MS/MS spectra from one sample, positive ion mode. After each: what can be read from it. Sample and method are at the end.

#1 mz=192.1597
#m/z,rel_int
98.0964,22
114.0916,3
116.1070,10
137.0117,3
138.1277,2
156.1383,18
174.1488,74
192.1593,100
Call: Neutral formula C9H21NO3 ([M+H]+); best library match Triisopropanolamine, SMILES CC(O)CN(CC(C)O)CC(C)O. Elutes at 0.4 min.
Fragment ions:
  98.0964: C6H12N+
  114.0916: C6H12NO+
  116.1070: C6H14NO+
  138.1277: C9H16N+
  156.1383: C9H18NO+
  174.1488: C9H20NO2+
  192.1593: C9H22NO3+ precursor

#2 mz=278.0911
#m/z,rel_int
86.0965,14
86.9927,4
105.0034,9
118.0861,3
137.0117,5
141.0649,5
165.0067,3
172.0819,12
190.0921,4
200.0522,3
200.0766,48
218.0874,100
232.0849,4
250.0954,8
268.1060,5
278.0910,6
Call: Unassigned. Elutes at 0.4 min.

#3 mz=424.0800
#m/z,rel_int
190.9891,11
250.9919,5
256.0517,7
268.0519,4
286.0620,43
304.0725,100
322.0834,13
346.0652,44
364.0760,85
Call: No confident match or formula. Elutes at 0.4 min.

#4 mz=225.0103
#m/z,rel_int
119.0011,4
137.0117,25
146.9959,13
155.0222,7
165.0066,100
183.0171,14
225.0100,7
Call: Ion formula probably C7H10KN2O2S+. Elutes at 0.4 min.
Fragment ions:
  119.0011: C4H4KN2+
  137.0117: C4H6KN2O+
  146.9959: C5H4KN2O+
  155.0222: C4H8KN2O2+
  165.0066: C5H6KN2O2+
  225.0100: C7H10KN2O2S+ precursor

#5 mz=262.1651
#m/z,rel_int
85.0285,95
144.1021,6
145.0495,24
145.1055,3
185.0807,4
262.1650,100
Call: acylcarnitine; CAR 5:0;O; C12H23NO5; [M+H]+. Elutes at 0.4 min.
Fragment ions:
  85.0285: C4H5O2+
  144.1021: C7H14NO2+
  145.0495: C6H9O4+
  262.1650: C12H24NO5+ precursor

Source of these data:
Sample origin: Tunicata
Mass spectrometer: 6545 Q-TOF LC/MS
Preparation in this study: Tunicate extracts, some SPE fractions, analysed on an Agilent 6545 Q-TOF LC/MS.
Material: tunicate
Method: Agilent 6545 Q-TOF LC/MS
Data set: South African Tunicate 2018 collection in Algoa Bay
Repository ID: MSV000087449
